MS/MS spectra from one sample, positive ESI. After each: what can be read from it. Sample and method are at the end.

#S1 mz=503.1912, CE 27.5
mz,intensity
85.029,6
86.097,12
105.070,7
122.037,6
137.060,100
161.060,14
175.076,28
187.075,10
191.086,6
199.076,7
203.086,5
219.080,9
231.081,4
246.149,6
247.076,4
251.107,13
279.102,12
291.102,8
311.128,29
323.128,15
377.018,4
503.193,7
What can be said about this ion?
Formula only (level 4): ion C26H31O10+; adduct uncertain.
Peak formulas, by exact mass: 503.193 C26H31O10+ precursor; 323.128 C20H19O4+; 311.128 C19H19O4+; 291.102 C19H15O3+; 279.102 C18H15O3+; 251.107 C17H15O2+; 247.076 C17H11O2+; 231.081 C17H11O+; 219.080 C16H11O+; 203.086 C16H11+; 199.076 C13H11O2+; 191.086 C15H11+; 187.075 C12H11O2+; 175.076 C11H11O2+; 161.060 C10H9O2+; 137.060 C8H9O2+; 105.070 C8H9+; 85.029 C4H5O2+

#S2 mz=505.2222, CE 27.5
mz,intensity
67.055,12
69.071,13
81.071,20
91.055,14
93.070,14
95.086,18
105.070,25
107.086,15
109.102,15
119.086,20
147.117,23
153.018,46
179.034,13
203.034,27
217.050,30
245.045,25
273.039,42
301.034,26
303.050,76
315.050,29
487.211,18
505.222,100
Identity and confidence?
Precursor ion composition C30H33O7+; no structure assigned.
Peak formulas, by exact mass: 505.222 C30H33O7+ precursor; 487.211 C30H31O6+ loss of H2O; 315.050 C16H11O7+; 303.050 C15H11O7+; 301.034 C15H9O7+; 273.039 C14H9O6+; 245.045 C13H9O5+; 217.050 C12H9O4+; 203.034 C11H7O4+; 179.034 C9H7O4+; 153.018 C7H5O4+; 147.117 C11H15+; 119.086 C9H11+; 109.102 C8H13+; 107.086 C8H11+; 105.070 C8H9+; 95.086 C7H11+; 93.070 C7H9+; 91.055 C7H7+; 81.071 C6H9+; 69.071 C5H9+; 67.055 C5H7+

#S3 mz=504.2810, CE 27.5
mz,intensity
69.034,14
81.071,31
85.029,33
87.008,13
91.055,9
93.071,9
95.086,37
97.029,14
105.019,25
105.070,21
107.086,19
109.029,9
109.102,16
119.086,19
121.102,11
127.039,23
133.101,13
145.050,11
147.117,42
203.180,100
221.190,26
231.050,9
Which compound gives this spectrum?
C24H42NO10+; most likely C24H38O10 as [M+NH4]+. No structure assigned. Confidence 0.98.
Peak formulas, by exact mass: 231.050 C9H11O7+; 221.190 C15H25O+; 203.180 C15H23+; 147.117 C11H15+; 145.050 C6H9O4+; 133.101 C10H13+; 127.039 C6H7O3+; 121.102 C9H13+; 119.086 C9H11+; 109.102 C8H13+; 109.029 C6H5O2+; 107.086 C8H11+; 105.070 C8H9+; 105.019 C3H5O4+; 97.029 C5H5O2+; 95.086 C7H11+; 93.071 C7H9+; 91.055 C7H7+; 87.008 C3H3O3+; 85.029 C4H5O2+; 81.071 C6H9+; 69.034 C4H5O+

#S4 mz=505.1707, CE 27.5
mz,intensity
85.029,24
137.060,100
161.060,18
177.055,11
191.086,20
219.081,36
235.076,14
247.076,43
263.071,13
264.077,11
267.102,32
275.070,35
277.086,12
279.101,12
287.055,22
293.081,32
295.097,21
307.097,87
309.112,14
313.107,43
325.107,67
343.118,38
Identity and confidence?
Composition C25H29O11+; not identified further. Confidence 0.98.
Peak formulas, by exact mass: 343.118 C19H19O6+; 325.107 C19H17O5+; 313.107 C18H17O5+; 307.097 C19H15O4+; 295.097 C18H15O4+; 293.081 C18H13O4+; 287.055 C15H11O6+; 279.101 C18H15O3+; 277.086 C18H13O3+; 275.070 C18H11O3+; 267.102 C17H15O3+; 263.071 C17H11O3+; 247.076 C17H11O2+; 235.076 C16H11O2+; 219.081 C16H11O+; 191.086 C15H11+; 177.055 C10H9O3+; 161.060 C10H9O2+; 137.060 C8H9O2+; 85.029 C4H5O2+

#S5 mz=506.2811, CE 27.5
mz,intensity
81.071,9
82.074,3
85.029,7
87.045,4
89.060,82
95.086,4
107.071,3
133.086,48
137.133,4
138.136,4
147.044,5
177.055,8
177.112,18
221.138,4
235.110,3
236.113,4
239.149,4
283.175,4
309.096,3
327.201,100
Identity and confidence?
C20H44NO13+; most likely C20H40O13 as [M+NH4]+. No structure assigned. Class: Organooxygen compounds. Confidence 0.94.
Chance of each structure for C20H40O13 [M+NH4]+: OCCOCCOCCOCCOCCOCCOCCOC1OC(CO)C(O)C(O)C1O (in silico), p=20%; not listed, p=80%
Peak formulas, by exact mass: 327.201 C14H31O8+; 283.175 C12H27O7+; 239.149 C10H23O6+; 236.113 C9H18NO6+; 177.112 C8H17O4+; 177.055 C10H9O3+; 147.044 C9H7O2+; 137.133 C10H17+; 133.086 C6H13O3+; 95.086 C7H11+; 89.060 C4H9O2+; 85.029 C4H5O2+; 81.071 C6H9+

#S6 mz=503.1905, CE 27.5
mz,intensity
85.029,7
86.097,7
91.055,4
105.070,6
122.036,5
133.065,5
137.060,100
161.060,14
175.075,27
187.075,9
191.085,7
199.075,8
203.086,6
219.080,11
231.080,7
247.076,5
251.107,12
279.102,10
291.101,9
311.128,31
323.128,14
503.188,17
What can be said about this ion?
[M+H-H2O]+ of Dehydrodiconiferyl alcohol 4-O-beta-D-glucopyranoside (C26H32O11); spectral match. COc1cc(C2Oc3c(OC)cc(C=CCO)cc3C2CO)ccc1OC1OC(CO)C(O)C(O)C1O A positional isomer or stereoisomer could give the same spectrum.
Peak formulas, by exact mass: 503.188 C26H31O10+ precursor; 323.128 C20H19O4+; 311.128 C19H19O4+; 291.101 C19H15O3+; 279.102 C18H15O3+; 251.107 C17H15O2+; 247.076 C17H11O2+; 231.080 C17H11O+; 219.080 C16H11O+; 203.086 C16H11+; 199.075 C13H11O2+; 191.085 C15H11+; 187.075 C12H11O2+; 175.075 C11H11O2+; 161.060 C10H9O2+; 137.060 C8H9O2+; 133.065 C9H9O+; 105.070 C8H9+; 85.029 C4H5O2+

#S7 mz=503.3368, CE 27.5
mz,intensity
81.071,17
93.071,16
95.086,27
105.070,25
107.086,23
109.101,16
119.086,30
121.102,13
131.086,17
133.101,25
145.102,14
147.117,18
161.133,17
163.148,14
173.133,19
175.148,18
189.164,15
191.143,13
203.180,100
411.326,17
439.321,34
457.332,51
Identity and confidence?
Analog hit: Asiatic Acid | CC1CCC2(C(=O)O)CCC3(C)C(=CCC4C5(C)CC(O)C(O)C(C)(CO)C5CCC43C)C2C1C | [M+H-H2O]+ | delta +31.9898 | +O2. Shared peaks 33, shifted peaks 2. Ion formula C30H47O6+. The formula is firmer than the structure.
Peak formulas, by exact mass: 457.332 C29H45O4+ loss of CH2O2; 439.321 C29H43O3+ loss of CH2O2 + H2O; 203.180 C15H23+; 191.143 C13H19O+; 189.164 C14H21+; 175.148 C13H19+; 173.133 C13H17+; 163.148 C12H19+; 161.133 C12H17+; 147.117 C11H15+; 145.102 C11H13+; 133.101 C10H13+; 131.086 C10H11+; 121.102 C9H13+; 119.086 C9H11+; 109.101 C8H13+; 107.086 C8H11+; 105.070 C8H9+; 95.086 C7H11+; 93.071 C7H9+; 81.071 C6H9+

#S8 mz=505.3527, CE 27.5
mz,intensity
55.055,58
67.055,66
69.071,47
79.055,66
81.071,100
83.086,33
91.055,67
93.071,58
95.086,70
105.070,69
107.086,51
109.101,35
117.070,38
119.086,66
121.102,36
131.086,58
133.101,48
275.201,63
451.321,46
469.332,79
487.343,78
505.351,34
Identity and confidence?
Composition C30H49O6+; not identified further. Confidence 1.00.
Peak formulas, by exact mass: 505.351 C30H49O6+ precursor; 487.343 C30H47O5+ loss of H2O; 469.332 C30H45O4+ loss of 2 H2O; 451.321 C30H43O3+ loss of 3 H2O; 275.201 C18H27O2+; 133.101 C10H13+; 131.086 C10H11+; 121.102 C9H13+; 119.086 C9H11+; 117.070 C9H9+; 109.101 C8H13+; 107.086 C8H11+; 105.070 C8H9+; 95.086 C7H11+; 93.071 C7H9+; 91.055 C7H7+; 83.086 C6H11+; 81.071 C6H9+; 79.055 C6H7+; 69.071 C5H9+; 67.055 C5H7+; 55.055 C4H7+

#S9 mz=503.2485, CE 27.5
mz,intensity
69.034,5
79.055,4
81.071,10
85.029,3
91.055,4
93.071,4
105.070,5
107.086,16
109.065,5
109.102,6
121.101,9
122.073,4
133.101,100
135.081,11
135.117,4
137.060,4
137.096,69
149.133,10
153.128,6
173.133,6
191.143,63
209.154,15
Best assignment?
Composition C24H39O11+; not identified further. Class: Fatty Acyls. Confidence 1.00.
Peak formulas, by exact mass: 209.154 C13H21O2+; 191.143 C13H19O+; 173.133 C13H17+; 153.128 C10H17O+; 149.133 C11H17+; 137.096 C9H13O+; 137.060 C8H9O2+; 135.117 C10H15+; 135.081 C9H11O+; 133.101 C10H13+; 121.101 C9H13+; 109.102 C8H13+; 109.065 C7H9O+; 107.086 C8H11+; 105.070 C8H9+; 93.071 C7H9+; 91.055 C7H7+; 81.071 C6H9+; 69.034 C4H5O+

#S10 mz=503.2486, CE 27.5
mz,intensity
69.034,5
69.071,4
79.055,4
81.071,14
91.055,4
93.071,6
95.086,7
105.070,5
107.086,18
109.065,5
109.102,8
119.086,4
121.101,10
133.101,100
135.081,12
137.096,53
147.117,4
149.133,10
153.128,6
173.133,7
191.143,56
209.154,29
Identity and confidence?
Composition C24H39O11+; not identified further. Confidence 1.00.
Peak formulas, by exact mass: 209.154 C13H21O2+; 191.143 C13H19O+; 173.133 C13H17+; 153.128 C10H17O+; 149.133 C11H17+; 147.117 C11H15+; 137.096 C9H13O+; 135.081 C9H11O+; 133.101 C10H13+; 121.101 C9H13+; 119.086 C9H11+; 109.102 C8H13+; 109.065 C7H9O+; 107.086 C8H11+; 105.070 C8H9+; 95.086 C7H11+; 93.071 C7H9+; 91.055 C7H7+; 81.071 C6H9+; 79.055 C6H7+; 69.034 C4H5O+

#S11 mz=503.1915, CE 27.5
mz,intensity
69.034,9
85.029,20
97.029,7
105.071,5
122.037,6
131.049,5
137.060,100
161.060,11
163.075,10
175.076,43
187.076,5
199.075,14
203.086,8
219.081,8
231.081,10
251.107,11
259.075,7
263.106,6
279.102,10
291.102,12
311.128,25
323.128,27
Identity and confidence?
Composition C26H31O10+; not identified further. Confidence 1.00.
Peak formulas, by exact mass: 323.128 C20H19O4+; 311.128 C19H19O4+; 291.102 C19H15O3+; 279.102 C18H15O3+; 263.106 C18H15O2+; 259.075 C18H11O2+; 251.107 C17H15O2+; 231.081 C17H11O+; 219.081 C16H11O+; 203.086 C16H11+; 199.075 C13H11O2+; 187.076 C12H11O2+; 175.076 C11H11O2+; 163.075 C10H11O2+; 161.060 C10H9O2+; 137.060 C8H9O2+; 131.049 C9H7O+; 105.071 C8H9+; 97.029 C5H5O2+; 85.029 C4H5O2+; 69.034 C4H5O+

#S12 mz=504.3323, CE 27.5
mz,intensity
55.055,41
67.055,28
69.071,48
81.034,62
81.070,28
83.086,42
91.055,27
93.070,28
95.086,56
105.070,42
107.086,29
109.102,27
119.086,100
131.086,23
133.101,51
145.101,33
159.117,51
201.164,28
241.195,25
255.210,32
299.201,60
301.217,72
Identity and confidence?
C29H46NO6+; most likely C29H42O6 as [M+NH4]+. No structure assigned. Confidence 0.92.
Peak formulas, by exact mass: 301.217 C20H29O2+; 299.201 C20H27O2+; 255.210 C19H27+; 241.195 C18H25+; 201.164 C15H21+; 159.117 C12H15+; 145.101 C11H13+; 133.101 C10H13+; 131.086 C10H11+; 119.086 C9H11+; 109.102 C8H13+; 107.086 C8H11+; 105.070 C8H9+; 95.086 C7H11+; 93.070 C7H9+; 91.055 C7H7+; 83.086 C6H11+; 81.070 C6H9+; 81.034 C5H5O+; 69.071 C5H9+; 67.055 C5H7+; 55.055 C4H7+

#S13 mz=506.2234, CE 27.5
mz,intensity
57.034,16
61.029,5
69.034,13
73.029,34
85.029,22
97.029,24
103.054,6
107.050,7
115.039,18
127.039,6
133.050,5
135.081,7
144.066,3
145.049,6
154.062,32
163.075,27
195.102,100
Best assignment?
Level 3: related to the [M+NH4]+ ion of Gaultherin, COC(=O)c1ccccc1OC1OC(COC2OCC(O)C(O)C2O)C(O)C(O)C1O, with +C3H6 (+42.0470 Da). 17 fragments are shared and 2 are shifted. Formula C22H32O12, [M+NH4]+. Treat the relationship as a lead only.
Peak formulas, by exact mass: 195.102 C11H15O3+; 163.075 C10H11O2+; 145.049 C6H9O4+; 133.050 C5H9O4+; 127.039 C6H7O3+; 115.039 C5H7O3+; 97.029 C5H5O2+; 85.029 C4H5O2+; 73.029 C3H5O2+; 69.034 C4H5O+; 61.029 C2H5O2+; 57.034 C3H5O+

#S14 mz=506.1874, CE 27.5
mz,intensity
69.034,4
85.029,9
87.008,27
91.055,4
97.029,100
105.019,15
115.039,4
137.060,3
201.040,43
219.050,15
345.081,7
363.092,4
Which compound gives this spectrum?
C21H32NO13+; most likely C21H28O13 as [M+NH4]+. No structure assigned. Confidence 0.80.
Peak formulas, by exact mass: 363.092 C14H19O11+; 345.081 C14H17O10+; 219.050 C8H11O7+; 201.040 C8H9O6+; 105.019 C3H5O4+; 97.029 C5H5O2+; 91.055 C7H7+; 87.008 C3H3O3+; 85.029 C4H5O2+

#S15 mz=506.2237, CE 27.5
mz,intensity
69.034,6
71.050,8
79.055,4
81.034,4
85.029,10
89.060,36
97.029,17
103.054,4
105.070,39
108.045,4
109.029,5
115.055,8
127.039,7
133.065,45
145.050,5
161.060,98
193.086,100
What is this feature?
C22H36NO12+; most likely C22H32O12 as [M+NH4]+. No structure assigned. Confidence 1.00.
Peak formulas, by exact mass: 193.086 C11H13O3+; 161.060 C10H9O2+; 145.050 C6H9O4+; 133.065 C9H9O+; 127.039 C6H7O3+; 115.055 C9H7+; 109.029 C6H5O2+; 105.070 C8H9+; 97.029 C5H5O2+; 89.060 C4H9O2+; 85.029 C4H5O2+; 81.034 C5H5O+; 71.050 C4H7O+; 69.034 C4H5O+

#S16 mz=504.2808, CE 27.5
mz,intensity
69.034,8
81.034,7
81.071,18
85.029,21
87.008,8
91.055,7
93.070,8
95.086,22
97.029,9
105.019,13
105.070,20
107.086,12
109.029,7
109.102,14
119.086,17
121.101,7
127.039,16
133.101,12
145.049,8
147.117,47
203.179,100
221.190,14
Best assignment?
C24H42NO10+; most likely C24H38O10 as [M+NH4]+. No structure assigned. Confidence 0.98.
Peak formulas, by exact mass: 221.190 C15H25O+; 203.179 C15H23+; 147.117 C11H15+; 145.049 C6H9O4+; 133.101 C10H13+; 127.039 C6H7O3+; 121.101 C9H13+; 119.086 C9H11+; 109.102 C8H13+; 109.029 C6H5O2+; 107.086 C8H11+; 105.070 C8H9+; 105.019 C3H5O4+; 97.029 C5H5O2+; 95.086 C7H11+; 93.070 C7H9+; 91.055 C7H7+; 87.008 C3H3O3+; 85.029 C4H5O2+; 81.071 C6H9+; 81.034 C5H5O+; 69.034 C4H5O+

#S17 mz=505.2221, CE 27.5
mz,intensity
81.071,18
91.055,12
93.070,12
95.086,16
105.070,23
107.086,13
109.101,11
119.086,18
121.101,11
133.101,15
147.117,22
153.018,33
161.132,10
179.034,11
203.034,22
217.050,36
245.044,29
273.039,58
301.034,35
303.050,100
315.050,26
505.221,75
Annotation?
Formula only (level 4): ion C30H33O7+; adduct uncertain.
Peak formulas, by exact mass: 505.221 C30H33O7+ precursor; 315.050 C16H11O7+; 303.050 C15H11O7+; 301.034 C15H9O7+; 273.039 C14H9O6+; 245.044 C13H9O5+; 217.050 C12H9O4+; 203.034 C11H7O4+; 179.034 C9H7O4+; 161.132 C12H17+; 153.018 C7H5O4+; 147.117 C11H15+; 133.101 C10H13+; 121.101 C9H13+; 119.086 C9H11+; 109.101 C8H13+; 107.086 C8H11+; 105.070 C8H9+; 95.086 C7H11+; 93.070 C7H9+; 91.055 C7H7+; 81.071 C6H9+

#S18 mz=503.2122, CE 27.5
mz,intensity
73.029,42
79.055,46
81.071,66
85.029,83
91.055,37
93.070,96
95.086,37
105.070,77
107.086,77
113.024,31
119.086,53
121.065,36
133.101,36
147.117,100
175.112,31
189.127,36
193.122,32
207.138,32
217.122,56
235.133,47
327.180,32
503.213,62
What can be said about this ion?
Composition C23H35O12+; not identified further. Confidence 0.94.
Peak formulas, by exact mass: 503.213 C23H35O12+ precursor; 327.180 C17H27O6+; 235.133 C14H19O3+; 217.122 C14H17O2+; 207.138 C13H19O2+; 193.122 C12H17O2+; 189.127 C13H17O+; 175.112 C12H15O+; 147.117 C11H15+; 133.101 C10H13+; 121.065 C8H9O+; 119.086 C9H11+; 113.024 C5H5O3+; 107.086 C8H11+; 105.070 C8H9+; 95.086 C7H11+; 93.070 C7H9+; 91.055 C7H7+; 85.029 C4H5O2+; 81.071 C6H9+; 79.055 C6H7+; 73.029 C3H5O2+

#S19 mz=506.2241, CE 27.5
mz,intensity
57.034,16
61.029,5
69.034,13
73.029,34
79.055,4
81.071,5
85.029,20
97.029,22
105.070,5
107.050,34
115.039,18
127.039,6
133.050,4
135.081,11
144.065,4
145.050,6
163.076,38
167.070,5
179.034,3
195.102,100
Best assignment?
C22H36NO12+; most likely C22H32O12 as [M+NH4]+. No structure assigned. Confidence 0.98.
Chance of each structure for C22H32O12 [M+NH4]+: C=CCc1cc(OC)c(OC2OC(COC3OCC(O)C(O)C3O)C(O)C(O)C2O)c(OC)c1 (in silico), p=12%; not listed, p=88%
Peak formulas, by exact mass: 195.102 C11H15O3+; 167.070 C9H11O3+; 163.076 C10H11O2+; 145.050 C6H9O4+; 135.081 C9H11O+; 133.050 C5H9O4+; 127.039 C6H7O3+; 115.039 C5H7O3+; 107.050 C7H7O+; 105.070 C8H9+; 97.029 C5H5O2+; 85.029 C4H5O2+; 81.071 C6H9+; 73.029 C3H5O2+; 69.034 C4H5O+; 61.029 C2H5O2+; 57.034 C3H5O+

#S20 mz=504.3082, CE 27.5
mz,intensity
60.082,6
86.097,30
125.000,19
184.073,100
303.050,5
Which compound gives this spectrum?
Level 3: LPC 17:3 | C25H46NO7P | [M+H]+.
Peak formulas, by exact mass: 184.073 C5H15NO4P+; 125.000 C2H6O4P+; 86.097 C5H12N+; 60.082 C3H10N+

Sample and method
Source given for the study: Solidago canadensis
Instrument: Q Exactive
Title: Reference metabolome of Solidago canadensis, several tissues, redundant spectra removed
